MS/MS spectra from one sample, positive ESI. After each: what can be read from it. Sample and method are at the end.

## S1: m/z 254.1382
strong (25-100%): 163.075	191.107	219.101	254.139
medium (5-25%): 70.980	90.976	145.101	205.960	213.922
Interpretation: C13H16O4, seen as [M+NH4]+; assigned to Ibuprofen carboxy acid, CC(Cc1ccc(C(C)C(=O)O)cc1)C(=O)O. Likely class: Phenylpropanoic acids. Elutes at 5.3 min.
Peak assignments: 145.101 C11H13+ | 163.075 C10H11O2+ (C3H9NO2 lost) | 191.107 C12H15O2+ (CH5NO2 lost) | 219.101 C13H15O3+ (H2O + NH3 lost) | 254.139 C13H20NO4+ (precursor)
Chance of each structure for C13H16O4 [M+NH4]+: Ibuprofen carboxy acid, CC(Cc1ccc(C(C)C(=O)O)cc1)C(=O)O, p=90% | something else, p=10%

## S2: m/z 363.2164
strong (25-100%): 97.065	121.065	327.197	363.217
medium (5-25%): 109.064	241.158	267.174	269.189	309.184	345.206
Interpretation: [M+H]+, C21H30O5, CC12CCC(=O)C=C1CCC1C2C(O)CC2(C)C1CCC2(O)C(=O)CO, Hydrocortisone [level 2]. Elutes at 5.3 min.
Peak assignments: 97.065 C6H9O+ | 109.064 C7H9O+ | 121.065 C8H9O+ | 241.158 C17H21O+ | 267.174 C19H23O+ (C2H8O4 lost) | 269.189 C19H25O+ (C2H6O4 lost) | 309.184 C21H25O2+ (3 H2O lost) | 327.197 C21H27O3+ (2 H2O lost) | 345.206 C21H29O4+ (H2O lost) | 363.217 C21H31O5+ (precursor)

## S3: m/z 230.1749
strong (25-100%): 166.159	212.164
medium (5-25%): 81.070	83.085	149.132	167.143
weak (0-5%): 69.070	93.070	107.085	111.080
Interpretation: C12H24NO3+; most likely C12H23NO3 as [M+H]+. No structure assigned. Likely class: Fatty Acyls. Elutes at 5.4 min.
Peak assignments: 69.070 C5H9+ | 81.070 C6H9+ | 83.085 C6H11+ | 93.070 C7H9+ | 111.080 C7H11O+ | 149.132 C11H17+ (CH7NO3 lost) | 166.159 C11H20N+ (CH2O2 + H2O lost) | 167.143 C11H19O+ (CH5NO2 lost) | 212.164 C12H22NO2+ (H2O lost)
Chance of each structure for C12H23NO3 [M+H]+: 12-amino-12-oxododecanoic acid, NC(=O)CCCCCCCCCCC(=O)O (in silico), p=21% | something else, p=79%

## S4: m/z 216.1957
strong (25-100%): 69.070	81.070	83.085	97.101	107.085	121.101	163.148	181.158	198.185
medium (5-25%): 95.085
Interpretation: Ion formula C12H26NO2+; adduct and structure open. Elutes at 5.5 min.
Peak assignments: 69.070 C5H9+ | 81.070 C6H9+ | 83.085 C6H11+ | 95.085 C7H11+ | 97.101 C7H13+ | 107.085 C8H11+ | 121.101 C9H13+ (C3H13NO2 lost) | 163.148 C12H19+ (2 H2O + NH3 lost) | 181.158 C12H21O+ (H2O + NH3 lost) | 198.185 C12H24NO+ (H2O lost)

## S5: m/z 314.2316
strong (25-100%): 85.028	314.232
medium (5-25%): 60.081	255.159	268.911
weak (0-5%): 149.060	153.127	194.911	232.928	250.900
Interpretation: Level 3: CAR 10:1 | C17H31NO4 | [M+H]+. Elutes at 5.5 min.
Peak assignments: 60.081 C3H10N+ | 85.028 C4H5O2+ | 255.159 C14H23O4+ (C3H9N lost) | 314.232 C17H32NO4+ (precursor)

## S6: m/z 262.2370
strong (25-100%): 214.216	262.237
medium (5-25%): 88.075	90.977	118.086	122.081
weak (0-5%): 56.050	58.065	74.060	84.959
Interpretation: Ion formula C14H32NO3+; adduct and structure open. Likely class: Organonitrogen compounds. Elutes at 5.5 min.
Peak assignments: 56.050 C3H6N+ | 58.065 C3H8N+ | 74.060 C3H8NO+ | 88.075 C4H10NO+ | 118.086 C5H12NO2+ | 122.081 C4H12NO3+ | 214.216 C13H28NO+ (CH4O2 lost) | 262.237 C14H32NO3+ (precursor)
Chance of each structure for C14H32NO3 [M]+: CCCCCCCCCC[N+](O)(CCO)CCO (in silico), p=15% | something else, p=85%

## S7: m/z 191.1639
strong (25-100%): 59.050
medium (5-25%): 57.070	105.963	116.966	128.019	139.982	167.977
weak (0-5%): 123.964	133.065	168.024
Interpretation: C10H23O3+; most likely C10H22O3 as [M+H]+. No structure assigned. Likely class: Organooxygen compounds. Elutes at 5.6 min.
Peak assignments: 57.070 C4H9+ | 59.050 C3H7O+
Chance of each structure for C10H22O3 [M+H]+: 1-(1-butoxypropan-2-yloxy)propan-2-ol, CCCCOCC(C)OCC(C)O, p=21% | 3-(3-butoxypropoxy)propan-1-ol, CCCCOCCCOCCCO (in silico), p=5% | 2-(2-butoxypropoxy)propan-1-ol, CCCCOC(C)COC(C)CO, p=4% | something else, p=70%

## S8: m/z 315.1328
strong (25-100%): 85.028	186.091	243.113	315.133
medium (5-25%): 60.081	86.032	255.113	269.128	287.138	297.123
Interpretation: Formula only (level 4): C17H18N2O4, [M+H]+. Elutes at 5.6 min.
Peak assignments: 60.081 C3H10N+ | 85.028 C4H5O2+ | 186.091 C12H12NO+ | 243.113 C14H15N2O2+ (C3H4O2 lost) | 255.113 C15H15N2O2+ (C2H4O2 lost) | 269.128 C16H17N2O2+ (CH2O2 lost) | 287.138 C16H19N2O3+ (CO lost) | 297.123 C17H17N2O3+ (H2O lost) | 315.133 C17H19N2O4+ (precursor)

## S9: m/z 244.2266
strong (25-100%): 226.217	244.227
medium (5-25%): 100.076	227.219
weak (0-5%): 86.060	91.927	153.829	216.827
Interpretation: C14H30NO2+; most likely C14H29NO2 as [M+H]+. No structure assigned. Elutes at 5.6 min.
Peak assignments: 86.060 C4H8NO+ | 100.076 C5H10NO+ | 226.217 C14H28NO+ (H2O lost) | 244.227 C14H30NO2+ (precursor)

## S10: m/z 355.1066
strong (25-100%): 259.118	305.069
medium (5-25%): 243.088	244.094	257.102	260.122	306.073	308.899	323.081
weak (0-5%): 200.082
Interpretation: C14H19N4O5S+; most likely C14H18N4O5S as [M+H]+. No structure assigned. Elutes at 5.7 min.
Peak assignments: 200.082 C11H10N3O+ | 243.088 C12H11N4O2+ | 257.102 C13H13N4O2+ (CH6O3S lost) | 259.118 C13H15N4O2+ (CH4O3S lost) | 305.069 C13H13N4O3S+ (CH6O2 lost) | 323.081 C13H15N4O4S+ (CH4O lost)

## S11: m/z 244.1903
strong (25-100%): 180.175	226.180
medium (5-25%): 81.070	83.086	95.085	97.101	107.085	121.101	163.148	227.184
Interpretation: C13H26NO3+; most likely C13H25NO3 as [M+H]+. No structure assigned. Likely class: Fatty Acyls. Elutes at 5.7 min.
Peak assignments: 81.070 C6H9+ | 83.086 C6H11+ | 95.085 C7H11+ | 97.101 C7H13+ | 107.085 C8H11+ | 121.101 C9H13+ | 163.148 C12H19+ (CH7NO3 lost) | 180.175 C12H22N+ (CH2O2 + H2O lost) | 226.180 C13H24NO2+ (H2O lost)
Chance of each structure for C13H25NO3 [M+H]+: 13-amino-13-oxotridecanoic acid, NC(=O)CCCCCCCCCCCC(=O)O (in silico), p=21% | something else, p=79%

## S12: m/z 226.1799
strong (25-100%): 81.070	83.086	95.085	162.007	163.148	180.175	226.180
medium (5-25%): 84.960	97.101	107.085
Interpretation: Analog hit: FA 13:1;O2 | [M+H-H2O]+ | delta -0.9840 | +HN -O. That gives C13H24NO2+. Treat the relationship as a lead only. May be an in-source fragment of S11. Elutes at 5.8 min.
Peak assignments: 81.070 C6H9+ | 83.086 C6H11+ | 95.085 C7H11+ | 97.101 C7H13+ | 107.085 C8H11+ | 163.148 C12H19+ (CH5NO2 lost) | 180.175 C12H22N+ (CH2O2 lost) | 226.180 C13H24NO2+ (precursor)

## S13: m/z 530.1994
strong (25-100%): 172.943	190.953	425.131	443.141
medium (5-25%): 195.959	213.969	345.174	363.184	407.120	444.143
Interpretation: Unassigned. Elutes at 5.8 min.

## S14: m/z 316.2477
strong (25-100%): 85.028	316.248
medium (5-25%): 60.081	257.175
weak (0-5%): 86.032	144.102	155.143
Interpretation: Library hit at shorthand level: CAR 10:0 | C17H33NO4 | [M+H]+. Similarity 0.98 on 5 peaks. Elutes at 5.8 min.
Peak assignments: 60.081 C3H10N+ | 85.028 C4H5O2+ | 144.102 C7H14NO2+ | 155.143 C10H19O+ | 257.175 C14H25O4+ (C3H9N lost) | 316.248 C17H34NO4+ (precursor)

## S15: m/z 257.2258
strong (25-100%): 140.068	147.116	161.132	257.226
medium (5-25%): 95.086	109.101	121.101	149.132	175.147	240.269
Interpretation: Ion formula C19H29+; adduct and structure open. Elutes at 5.9 min.
Peak assignments: 95.086 C7H11+ | 109.101 C8H13+ | 121.101 C9H13+ | 147.116 C11H15+ | 149.132 C11H17+ | 161.132 C12H17+ (C7H12 lost) | 175.147 C13H19+ (C6H10 lost) | 257.226 C19H29+ (precursor)
Chance of each structure: Androstane-3,17-diol, CC12CCC3C(CCC4CC(O)CCC43C)C1CCC2O as [M+H-2H2O]+, p=16% | CC12CCCC1C1CC=C3CC(O)CCC3(C)C1CC2 as [M+H-H2O]+, p=9% | CC12CCCC=C1CCC1C2CCC2(C)C(O)CCC12 as [M+H-H2O]+, p=9% | something else, p=66%

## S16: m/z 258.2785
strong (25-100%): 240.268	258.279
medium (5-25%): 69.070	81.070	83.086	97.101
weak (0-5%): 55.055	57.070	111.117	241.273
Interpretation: C16H36NO+; most likely C16H35NO as [M+H]+. No structure assigned. Elutes at 5.9 min.
Peak assignments: 55.055 C4H7+ | 69.070 C5H9+ | 81.070 C6H9+ | 83.086 C6H11+ | 97.101 C7H13+ | 111.117 C8H15+ | 240.268 C16H34N+ (H2O lost) | 258.279 C16H36NO+ (precursor)
Chance of each structure for C16H35NO [M+H]+: 1-aminohexadecan-2-ol, CCCCCCCCCCCCCCC(O)CN, p=22% | CCCCCCCCCCCCC(O)CCCN (in silico), p=3% | something else, p=75%

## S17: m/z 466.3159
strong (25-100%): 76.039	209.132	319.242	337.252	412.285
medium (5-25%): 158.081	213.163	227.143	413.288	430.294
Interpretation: Neutral formula C26H43NO6 ([M+H]+); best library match glycocholic acid, SMILES CC(CCC(=O)NCC(=O)O)C1CCC2C3C(O)CC4CC(O)CCC4(C)C3CC(O)C12C. Elutes at 5.9 min.
Peak assignments: 76.039 C2H6NO2+ | 158.081 C7H12NO3+ (piece *C(C)CCC(=O)NCC(=O)O) | 209.132 C16H17+ | 213.163 C16H21+ | 227.143 C16H19O+ | 319.242 C24H31+ | 337.252 C24H33O+ | 412.285 C26H38NO3+ (3 H2O lost) | 430.294 C26H40NO4+ (2 H2O lost)

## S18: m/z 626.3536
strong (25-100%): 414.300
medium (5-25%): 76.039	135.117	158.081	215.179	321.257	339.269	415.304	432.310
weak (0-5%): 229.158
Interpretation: C32H52NO11+; most likely C32H51NO11 as [M+H]+. No structure assigned. Likely class: Steroids and steroid derivatives. Elutes at 6.0 min.
Peak assignments: 76.039 C2H6NO2+ | 135.117 C10H15+ | 158.081 C7H12NO3+ | 215.179 C16H23+ | 321.257 C24H33+ | 339.269 C24H35O+ | 414.300 C26H40NO3+ | 432.310 C26H42NO4+
Chance of each structure for C32H51NO11 [M+H]+: Glycochenodeoxycholic acid 3-glucuronide, CC(CCC(=O)NCC(=O)O)C1CCC2C3C(O)CC4CC(OC5OC(C(=O)O)C(O)C(O)C5O)CCC4(C)C3CCC12C, p=17% | CC(CCC(=O)NCC(=O)O)C1CCC2C3CCC4CC(OC5OC(C(=O)O)C(O)C(O)C5O)CCC4(C)C3CC(O)C12C (in silico), p=12% | something else, p=71%

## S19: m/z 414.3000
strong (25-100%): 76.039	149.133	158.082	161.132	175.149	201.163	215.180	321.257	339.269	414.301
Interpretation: Ion formula C26H40NO3+; adduct and structure open. Likely class: Steroids and steroid derivatives. Possibly an in-source product of S18. Elutes at 6.0 min.
Peak assignments: 76.039 C2H6NO2+ | 149.133 C11H17+ | 158.082 C7H12NO3+ | 161.132 C12H17+ | 175.149 C13H19+ | 201.163 C15H21+ | 215.180 C16H23+ | 321.257 C24H33+ (C2H7NO3 lost) | 339.269 C24H35O+ (C2H5NO2 lost) | 414.301 C26H40NO3+ (precursor)

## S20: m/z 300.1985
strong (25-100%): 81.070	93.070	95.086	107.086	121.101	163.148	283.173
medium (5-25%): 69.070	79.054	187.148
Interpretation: Ion formula C16H30NO2S+; adduct and structure open. Elutes at 6.0 min.
Peak assignments: 69.070 C5H9+ | 79.054 C6H7+ | 81.070 C6H9+ | 93.070 C7H9+ | 95.086 C7H11+ | 107.086 C8H11+ | 121.101 C9H13+ | 163.148 C12H19+ | 187.148 C14H19+ | 283.173 C16H27O2S+ (NH3 lost)

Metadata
Organism or sample type: Homo sapiens
MS platform: Q Exactive
Extract: 80% ethanol
Dose: dilution factor 0.5
Material: serum (NIST SRM 1950)
Method: C18 Polar column, Q Exactive, LC-MS/MS
Title: NIST 1950 Serum SRM serial dilution analyzed with Feature Based Molecular Networking
